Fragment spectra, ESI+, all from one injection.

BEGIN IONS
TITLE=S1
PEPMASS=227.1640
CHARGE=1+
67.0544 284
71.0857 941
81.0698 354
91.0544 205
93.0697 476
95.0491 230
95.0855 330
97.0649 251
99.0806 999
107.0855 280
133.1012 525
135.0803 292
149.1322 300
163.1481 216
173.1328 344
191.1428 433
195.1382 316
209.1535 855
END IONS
Composition C13H23O3+; not identified further.
Peak assignments: 67.0544 C5H7+; 71.0857 C5H11+; 81.0698 C6H9+; 91.0544 C7H7+; 93.0697 C7H9+; 95.0491 C6H7O+; 95.0855 C7H11+; 97.0649 C6H9O+; 99.0806 C6H11O+; 107.0855 C8H11+; 133.1012 C10H13+ (loss of C3H10O3); 149.1322 C11H17+ (loss of C2H6O3); 163.1481 C12H19+ (loss of CH2O2 + H2O); 173.1328 C13H17+ (loss of 3 H2O); 191.1428 C13H19O+ (loss of 2 H2O); 195.1382 C12H19O2+ (loss of CH4O); 209.1535 C13H21O2+ (loss of H2O)

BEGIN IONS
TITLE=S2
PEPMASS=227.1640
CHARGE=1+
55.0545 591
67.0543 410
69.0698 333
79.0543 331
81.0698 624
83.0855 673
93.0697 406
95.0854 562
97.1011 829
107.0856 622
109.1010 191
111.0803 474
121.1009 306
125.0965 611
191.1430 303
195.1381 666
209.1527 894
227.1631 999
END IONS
Composition C13H23O3+; not identified further.
Peak assignments: 55.0545 C4H7+; 67.0543 C5H7+; 69.0698 C5H9+; 79.0543 C6H7+; 81.0698 C6H9+; 83.0855 C6H11+; 93.0697 C7H9+; 95.0854 C7H11+; 97.1011 C7H13+; 107.0856 C8H11+; 109.1010 C8H13+; 111.0803 C7H11O+; 121.1009 C9H13+; 125.0965 C8H13O+; 191.1430 C13H19O+ (loss of 2 H2O); 195.1381 C12H19O2+ (loss of CH4O); 209.1527 C13H21O2+ (loss of H2O); 227.1631 precursor

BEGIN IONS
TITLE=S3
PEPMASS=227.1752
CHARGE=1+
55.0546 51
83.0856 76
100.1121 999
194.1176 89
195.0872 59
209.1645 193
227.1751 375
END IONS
Composition C12H23N2O2+; not identified further.
Peak assignments: 55.0546 C4H7+; 83.0856 C6H11+; 100.1121 C6H14N+; 209.1645 C12H21N2O+ (loss of H2O); 227.1751 precursor

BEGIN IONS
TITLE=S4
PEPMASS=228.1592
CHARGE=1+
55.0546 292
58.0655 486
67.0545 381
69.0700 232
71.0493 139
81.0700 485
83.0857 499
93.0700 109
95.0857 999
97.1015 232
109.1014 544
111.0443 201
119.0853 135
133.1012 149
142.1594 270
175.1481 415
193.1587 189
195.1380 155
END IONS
Composition C12H22NO3+; not identified further.
Peak assignments: 55.0546 C4H7+; 58.0655 C3H8N+; 67.0545 C5H7+; 69.0700 C5H9+; 71.0493 C4H7O+; 81.0700 C6H9+; 83.0857 C6H11+; 93.0700 C7H9+; 95.0857 C7H11+; 97.1015 C7H13+; 109.1014 C8H13+; 111.0443 C6H7O2+; 119.0853 C9H11+; 133.1012 C10H13+ (loss of C2H9NO3); 142.1594 C9H20N+ (loss of C3H2O3)

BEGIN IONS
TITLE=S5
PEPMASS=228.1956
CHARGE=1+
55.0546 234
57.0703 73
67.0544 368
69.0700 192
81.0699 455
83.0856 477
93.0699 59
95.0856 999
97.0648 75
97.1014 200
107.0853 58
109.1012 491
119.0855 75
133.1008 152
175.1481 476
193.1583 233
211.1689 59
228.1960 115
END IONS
Composition C13H26NO2+; not identified further.
Peak assignments: 55.0546 C4H7+; 57.0703 C4H9+; 67.0544 C5H7+; 69.0700 C5H9+; 81.0699 C6H9+; 83.0856 C6H11+; 93.0699 C7H9+; 95.0856 C7H11+; 97.0648 C6H9O+; 97.1014 C7H13+; 107.0853 C8H11+; 109.1012 C8H13+; 119.0855 C9H11+; 133.1008 C10H13+ (loss of C3H13NO2); 175.1481 C13H19+ (loss of 2 H2O + NH3); 193.1583 C13H21O+ (loss of H2O + NH3); 211.1689 C13H23O2+ (loss of NH3); 228.1960 precursor

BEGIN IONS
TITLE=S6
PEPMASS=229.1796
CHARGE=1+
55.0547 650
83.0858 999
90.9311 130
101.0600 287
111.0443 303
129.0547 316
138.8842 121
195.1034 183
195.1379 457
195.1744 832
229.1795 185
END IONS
Ion C13H25O3+, likely [M+H]+ of C13H24O3; structure open.
Candidates for C13H24O3 [M+H]+, with the chance of each: menthyl lactate, CC1CCC(C(C)C)C(OC(=O)C(C)O)C1, p=35%; 8-hydroxyoctyl 2-methylbut-2-enoate, CC=C(C)C(=O)OCCCCCCCCO, p=17%; 1-hydroxyoctyl 3-methylbut-2-enoate, CCCCCCCC(O)OC(=O)C=C(C)C, p=4%; not listed, p=44%
Peak assignments: 55.0547 C4H7+; 83.0858 C6H11+; 101.0600 C5H9O2+; 111.0443 C6H7O2+; 129.0547 C6H9O3+; 195.1379 C12H19O2+ (loss of CH6O); 229.1795 precursor

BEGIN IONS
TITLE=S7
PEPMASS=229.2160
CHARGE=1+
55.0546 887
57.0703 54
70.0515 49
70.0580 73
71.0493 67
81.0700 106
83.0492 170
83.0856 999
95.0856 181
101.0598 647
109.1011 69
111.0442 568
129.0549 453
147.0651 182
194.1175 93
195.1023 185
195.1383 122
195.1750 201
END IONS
Composition C14H29O2+; not identified further.
Peak assignments: 55.0546 C4H7+; 57.0703 C4H9+; 71.0493 C4H7O+; 81.0700 C6H9+; 83.0492 C5H7O+; 83.0856 C6H11+; 95.0856 C7H11+; 101.0598 C5H9O2+; 109.1011 C8H13+; 195.1750 C13H23O+ (loss of CH6O)

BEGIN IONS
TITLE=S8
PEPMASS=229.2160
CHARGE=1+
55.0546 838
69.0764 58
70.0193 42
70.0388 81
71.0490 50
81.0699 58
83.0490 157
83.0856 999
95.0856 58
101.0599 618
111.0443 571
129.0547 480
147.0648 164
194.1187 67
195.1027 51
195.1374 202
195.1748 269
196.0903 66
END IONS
Composition C14H29O2+; not identified further.
Peak assignments: 55.0546 C4H7+; 71.0490 C4H7O+; 81.0699 C6H9+; 83.0490 C5H7O+; 83.0856 C6H11+; 95.0856 C7H11+; 101.0599 C5H9O2+; 195.1748 C13H23O+ (loss of CH6O)

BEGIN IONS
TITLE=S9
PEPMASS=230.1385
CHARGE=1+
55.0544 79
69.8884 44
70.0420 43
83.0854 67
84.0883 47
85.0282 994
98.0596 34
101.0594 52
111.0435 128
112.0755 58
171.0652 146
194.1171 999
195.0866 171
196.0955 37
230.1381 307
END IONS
[M+H]+ of CAR 4:1, C11H19NO4 (rule-based lipid annotation).
Peak assignments: 55.0544 C4H7+; 83.0854 C6H11+; 85.0282 C4H5O2+; 101.0594 C5H9O2+; 111.0435 C6H7O2+; 112.0755 C6H10NO+; 171.0652 C8H11O4+ (loss of C3H9N); 194.1171 C11H16NO2+ (loss of 2 H2O); 230.1381 precursor

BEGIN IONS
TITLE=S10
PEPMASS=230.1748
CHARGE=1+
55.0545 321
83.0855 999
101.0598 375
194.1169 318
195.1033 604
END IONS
Composition C12H24NO3+; not identified further.
Peak assignments: 55.0545 C4H7+; 83.0855 C6H11+; 101.0598 C5H9O2+

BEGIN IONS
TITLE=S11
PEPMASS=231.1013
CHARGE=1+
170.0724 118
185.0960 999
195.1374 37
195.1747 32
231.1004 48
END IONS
Ion C14H15O3+, likely [M+H]+ of C14H14O3; structure open. Likely class: Naphthalenes.
Peak assignments: 170.0724 C12H10O+•; 185.0960 C13H13O+ (loss of CH2O2); 231.1004 precursor

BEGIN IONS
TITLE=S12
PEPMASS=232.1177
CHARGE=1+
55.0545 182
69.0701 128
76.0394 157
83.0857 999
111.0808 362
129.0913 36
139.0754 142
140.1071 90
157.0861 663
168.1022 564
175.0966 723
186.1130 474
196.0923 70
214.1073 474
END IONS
C10H17NO5, seen as [M+H]+. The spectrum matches Suberyl glycine, O=C(O)CCCCCCC(=O)NCC(=O)O (MSI level 2). A positional isomer or stereoisomer could give the same spectrum. Class: Carboxylic acids and derivatives.
Peak assignments: 55.0545 C4H7+; 69.0701 C5H9+; 76.0394 C2H6NO2+; 83.0857 C6H11+; 111.0808 C7H11O+; 129.0913 C7H13O2+; 139.0754 C8H11O2+ (loss of C2H7NO3); 140.1071 C8H14NO+ (loss of C2H4O4); 157.0861 C8H13O3+ (loss of C2H5NO2); 168.1022 C9H14NO2+ (loss of CH2O2 + H2O); 175.0966 C8H15O4+ (loss of C2H3NO); 186.1130 C9H16NO3+ (loss of CH2O2); 214.1073 C10H16NO4+ (loss of H2O)

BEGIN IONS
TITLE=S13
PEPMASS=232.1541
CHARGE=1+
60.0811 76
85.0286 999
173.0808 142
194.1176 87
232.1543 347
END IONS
acylcarnitine; CAR 4:0; C11H21NO4; [M+H]+.
Peak assignments: 60.0811 C3H10N+; 85.0286 C4H5O2+; 173.0808 C8H13O4+ (loss of C3H9N); 232.1543 precursor

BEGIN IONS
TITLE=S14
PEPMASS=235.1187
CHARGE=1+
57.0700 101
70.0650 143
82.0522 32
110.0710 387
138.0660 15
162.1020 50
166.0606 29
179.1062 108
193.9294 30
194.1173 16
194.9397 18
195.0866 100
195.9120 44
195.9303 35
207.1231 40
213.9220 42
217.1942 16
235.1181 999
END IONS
Composition C11H15N4O2+; not identified further. Likely class: Carboxylic acids and derivatives.
Peak assignments: 57.0700 C4H9+; 70.0650 C4H8N+; 110.0710 C5H8N3+; 162.1020 C9H12N3+ (loss of C2H3NO2); 166.0606 C7H8N3O2+ (loss of C4H7N); 207.1231 C10H15N4O+ (loss of CO); 235.1181 precursor

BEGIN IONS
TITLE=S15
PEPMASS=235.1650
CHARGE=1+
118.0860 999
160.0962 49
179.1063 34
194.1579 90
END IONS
Composition C10H23N2O4+; not identified further.
Peak assignments: 118.0860 C5H12NO2+; 160.0962 C7H14NO3+ (loss of C3H9NO)

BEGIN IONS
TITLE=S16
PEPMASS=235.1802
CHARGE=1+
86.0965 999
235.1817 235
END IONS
Ion C14H23N2O+, likely [M+H]+ of C14H22N2O; structure open.
Peak assignments: 86.0965 C5H12N+; 235.1817 precursor

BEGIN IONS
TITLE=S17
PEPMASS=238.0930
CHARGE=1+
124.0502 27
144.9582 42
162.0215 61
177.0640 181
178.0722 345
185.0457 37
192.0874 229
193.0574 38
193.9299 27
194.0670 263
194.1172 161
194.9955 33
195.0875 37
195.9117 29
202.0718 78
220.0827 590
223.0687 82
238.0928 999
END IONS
C9H11N5O3, [M+H]+: Biopterin or an isomer (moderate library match). CC(O)C(O)c1cnc2[nH]c(=N)nc(O)c2n1. Compound class: Pteridines and derivatives. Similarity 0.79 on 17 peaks.
Peak assignments: 124.0502 C5H6N3O+; 177.0640 C7H7N5O+•; 178.0722 C7H8N5O+ (loss of C2H4O2); 185.0457 C9H5N4O+ (loss of 2 H2O + NH3); 192.0874 C8H10N5O+ (loss of CH2O2); 194.0670 C7H8N5O2+ (loss of C2H4O); 202.0718 C9H8N5O+ (loss of 2 H2O); 220.0827 C9H10N5O2+ (loss of H2O); 238.0928 precursor

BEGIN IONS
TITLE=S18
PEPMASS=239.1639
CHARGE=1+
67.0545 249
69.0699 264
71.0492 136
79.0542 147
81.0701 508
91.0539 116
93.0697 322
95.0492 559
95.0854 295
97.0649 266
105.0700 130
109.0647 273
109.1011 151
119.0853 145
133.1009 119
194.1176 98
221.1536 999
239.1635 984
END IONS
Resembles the [M+H-2H2O]+ spectrum of FA 18:2;O3 (m/z 293.2111); the precursor differs by -C4H6. Ion formula C14H23O3+. Treat the relationship as a lead only.
Peak assignments: 67.0545 C5H7+; 69.0699 C5H9+; 71.0492 C4H7O+; 79.0542 C6H7+; 81.0701 C6H9+; 91.0539 C7H7+; 93.0697 C7H9+; 95.0492 C6H7O+; 95.0854 C7H11+; 97.0649 C6H9O+; 105.0700 C8H9+; 109.0647 C7H9O+; 109.1011 C8H13+; 119.0853 C9H11+; 133.1009 C10H13+; 221.1536 C14H21O2+ (loss of H2O); 239.1635 precursor

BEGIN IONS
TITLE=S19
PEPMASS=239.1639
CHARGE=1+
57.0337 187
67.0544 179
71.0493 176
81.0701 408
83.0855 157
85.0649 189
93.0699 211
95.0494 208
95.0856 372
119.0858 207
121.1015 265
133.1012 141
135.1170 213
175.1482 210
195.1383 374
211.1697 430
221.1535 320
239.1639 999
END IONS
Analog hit: FA 18:2;O3 | [M+H-2H2O]+ | delta -54.0470 | -C4H6. That gives C14H23O3+. The scaffold is a hypothesis.
Peak assignments: 67.0544 C5H7+; 71.0493 C4H7O+; 81.0701 C6H9+; 83.0855 C6H11+; 93.0699 C7H9+; 95.0494 C6H7O+; 95.0856 C7H11+; 119.0858 C9H11+; 121.1015 C9H13+; 133.1012 C10H13+; 135.1170 C10H15+; 175.1482 C13H19+ (loss of CH2O2 + H2O); 221.1535 C14H21O2+ (loss of H2O); 239.1639 precursor

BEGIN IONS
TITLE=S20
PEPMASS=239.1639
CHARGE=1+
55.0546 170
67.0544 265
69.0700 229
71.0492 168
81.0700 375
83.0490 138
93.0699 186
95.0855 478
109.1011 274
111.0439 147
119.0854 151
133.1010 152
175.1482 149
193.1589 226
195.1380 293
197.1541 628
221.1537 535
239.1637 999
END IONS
Composition C14H23O3+; not identified further.
Peak assignments: 55.0546 C4H7+; 67.0544 C5H7+; 69.0700 C5H9+; 71.0492 C4H7O+; 81.0700 C6H9+; 83.0490 C5H7O+; 93.0699 C7H9+; 95.0855 C7H11+; 109.1011 C8H13+; 111.0439 C6H7O2+; 119.0854 C9H11+; 133.1010 C10H13+; 175.1482 C13H19+ (loss of CH2O2 + H2O); 193.1589 C13H21O+ (loss of CH2O2); 195.1380 C12H19O2+ (loss of C2H4O); 197.1541 C12H21O2+ (loss of C2H2O); 221.1537 C14H21O2+ (loss of H2O); 239.1637 precursor

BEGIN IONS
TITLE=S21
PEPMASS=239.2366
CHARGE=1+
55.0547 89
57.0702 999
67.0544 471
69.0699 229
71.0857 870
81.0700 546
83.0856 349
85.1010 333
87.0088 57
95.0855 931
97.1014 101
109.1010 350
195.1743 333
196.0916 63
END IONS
Composition C16H31O+; not identified further. Likely class: Fatty Acyls.
Peak assignments: 55.0547 C4H7+; 57.0702 C4H9+; 67.0544 C5H7+; 69.0699 C5H9+; 71.0857 C5H11+; 81.0700 C6H9+; 83.0856 C6H11+; 85.1010 C6H13+; 95.0855 C7H11+; 97.1014 C7H13+; 109.1010 C8H13+; 195.1743 C13H23O+ (loss of C3H8)

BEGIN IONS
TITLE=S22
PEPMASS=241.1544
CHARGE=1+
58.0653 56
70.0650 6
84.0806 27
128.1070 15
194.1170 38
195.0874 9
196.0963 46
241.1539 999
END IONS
Composition C12H21N2O3+; not identified further. Likely class: Carboxylic acids and derivatives.
Candidates, with the chance of each: N,N-dimethyl-prolyl-proline, C[N+]1(C)CCCC1C(=O)N1CCCC1C(=O)O as [M]+, p=30%; CN(C)CCC=CC(=O)N1CCCC1C(=O)O as [M+H]+ (in silico), p=3%; not listed, p=67%
Peak assignments: 58.0653 C3H8N+; 70.0650 C4H8N+; 84.0806 C5H10N+; 128.1070 C7H14NO+; 194.1170 C11H16NO2+ (loss of CH5NO); 196.0963 C10H14NO3+ (loss of C2H7N); 241.1539 precursor

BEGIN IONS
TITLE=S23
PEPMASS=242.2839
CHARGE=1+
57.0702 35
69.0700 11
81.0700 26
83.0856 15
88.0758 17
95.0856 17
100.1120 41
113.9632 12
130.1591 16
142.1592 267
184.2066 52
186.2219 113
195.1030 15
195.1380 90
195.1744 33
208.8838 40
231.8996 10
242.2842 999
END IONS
Composition C16H36N+; not identified further. Likely class: Organonitrogen compounds.
Peak assignments: 57.0702 C4H9+; 83.0856 C6H11+; 100.1120 C6H14N+; 130.1591 C8H20N+; 142.1592 C9H20N+; 184.2066 C12H26N+ (loss of C4H10); 186.2219 C12H28N+ (loss of C4H8); 242.2842 precursor

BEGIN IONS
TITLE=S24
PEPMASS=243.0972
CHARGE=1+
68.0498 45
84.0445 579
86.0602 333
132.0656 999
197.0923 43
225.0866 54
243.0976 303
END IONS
Ion C10H15N2O5+, likely [M+H]+ of C10H14N2O5; structure open. Likely class: Carboxylic acids and derivatives.
Candidates for C10H14N2O5 [M+H]+, with the chance of each: O=C1CCC(C(=O)N2CC(O)CC2C(=O)O)N1 (in silico), p=17%; not listed, p=83%
Peak assignments: 68.0498 C4H6N+; 84.0445 C4H6NO+; 86.0602 C4H8NO+; 132.0656 C5H10NO3+; 197.0923 C9H13N2O3+ (loss of CH2O2); 225.0866 C10H13N2O4+ (loss of H2O); 243.0976 precursor

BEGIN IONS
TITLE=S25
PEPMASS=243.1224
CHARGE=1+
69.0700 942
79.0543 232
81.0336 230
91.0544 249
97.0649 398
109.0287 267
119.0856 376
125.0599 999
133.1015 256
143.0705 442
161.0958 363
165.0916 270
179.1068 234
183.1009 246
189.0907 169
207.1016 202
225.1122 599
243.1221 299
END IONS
Composition C12H19O5+; not identified further.
Peak assignments: 69.0700 C5H9+; 79.0543 C6H7+; 81.0336 C5H5O+; 91.0544 C7H7+; 97.0649 C6H9O+; 109.0287 C6H5O2+; 119.0856 C9H11+; 125.0599 C7H9O2+; 133.1015 C10H13+; 143.0705 C7H11O3+; 161.0958 C11H13O+ (loss of CH6O4); 165.0916 C10H13O2+ (loss of C2H6O3); 179.1068 C11H15O2+ (loss of CH2O2 + H2O); 183.1009 C10H15O3+ (loss of C2H4O2); 189.0907 C12H13O2+ (loss of 3 H2O); 207.1016 C12H15O3+ (loss of 2 H2O); 225.1122 C12H17O4+ (loss of H2O); 243.1221 precursor

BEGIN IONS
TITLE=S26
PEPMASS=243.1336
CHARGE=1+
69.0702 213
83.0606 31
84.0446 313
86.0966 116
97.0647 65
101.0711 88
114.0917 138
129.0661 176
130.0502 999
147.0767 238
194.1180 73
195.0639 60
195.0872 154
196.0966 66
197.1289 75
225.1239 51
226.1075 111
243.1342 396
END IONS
Ion C11H19N2O4+, likely [M+H]+ of C11H18N2O4; structure open. Likely class: Carboxylic acids and derivatives.
Peak assignments: 69.0702 C5H9+; 84.0446 C4H6NO+; 86.0966 C5H12N+; 97.0647 C6H9O+; 101.0711 C4H9N2O+; 114.0917 C6H12NO+; 129.0661 C5H9N2O2+; 130.0502 C5H8NO3+; 147.0767 C5H11N2O3+ (loss of C6H8O); 196.0966 C10H14NO3+ (loss of CH5NO); 197.1289 C10H17N2O2+ (loss of CH2O2); 225.1239 C11H17N2O3+ (loss of H2O); 226.1075 C11H16NO4+ (loss of NH3); 243.1342 precursor

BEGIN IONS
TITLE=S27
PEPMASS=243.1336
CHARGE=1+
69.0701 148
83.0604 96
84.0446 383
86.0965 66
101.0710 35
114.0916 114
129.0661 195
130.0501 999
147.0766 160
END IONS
Ion C11H19N2O4+, likely [M+H]+ of C11H18N2O4; structure open. Likely class: Carboxylic acids and derivatives.
Peak assignments: 69.0701 C5H9+; 83.0604 C4H7N2+; 84.0446 C4H6NO+; 86.0965 C5H12N+; 114.0916 C6H12NO+; 129.0661 C5H9N2O2+; 130.0501 C5H8NO3+; 147.0766 C5H11N2O3+ (loss of C6H8O)

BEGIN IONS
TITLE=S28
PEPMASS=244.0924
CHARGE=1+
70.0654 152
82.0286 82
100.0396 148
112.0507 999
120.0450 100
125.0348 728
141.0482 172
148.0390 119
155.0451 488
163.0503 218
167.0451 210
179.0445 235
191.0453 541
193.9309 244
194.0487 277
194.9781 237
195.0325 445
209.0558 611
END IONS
Ion C9H14N3O5+, likely [M+H]+ of C9H13N3O5; structure open.
Candidates for C9H13N3O5 [M+H]+, with the chance of each: NCC1OC(c2c[nH]c(=O)[nH]c2=O)C(O)C1O, p=32%; O=c1[nH]cc(C2NC(CO)C(O)C2O)c(=O)[nH]1, p=10%; not listed, p=58%
Peak assignments: 70.0654 C4H8N+; 82.0286 C4H4NO+; 100.0396 C4H6NO2+; 112.0507 C4H6N3O+; 120.0450 C7H6NO+; 125.0348 C5H5N2O2+; 148.0390 C8H6NO2+ (loss of CH8N2O3); 155.0451 C6H7N2O3+ (loss of C3H7NO2); 163.0503 C8H7N2O2+ (loss of CH7NO3); 167.0451 C7H7N2O3+ (loss of C2H7NO2); 179.0445 C8H7N2O3+ (loss of CH7NO2); 191.0453 C9H7N2O3+ (loss of 2 H2O + NH3); 209.0558 C9H9N2O4+ (loss of H2O + NH3)

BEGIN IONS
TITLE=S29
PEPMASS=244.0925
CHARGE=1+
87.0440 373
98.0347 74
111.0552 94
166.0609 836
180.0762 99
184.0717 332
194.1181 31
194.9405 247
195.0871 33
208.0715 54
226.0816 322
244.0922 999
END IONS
Ion C9H14N3O5+; neutral C9H13N3O5, RDBE 5; structure open.
Peak assignments: 87.0440 C4H7O2+; 98.0347 C3H4N3O+; 111.0552 C5H7N2O+; 166.0609 C7H8N3O2+ (loss of C2H6O3); 180.0762 C8H10N3O2+ (loss of CH2O2 + H2O); 184.0717 C7H10N3O3+ (loss of C2H4O2); 208.0715 C9H10N3O3+ (loss of 2 H2O); 226.0816 C9H12N3O4+ (loss of H2O); 244.0922 precursor
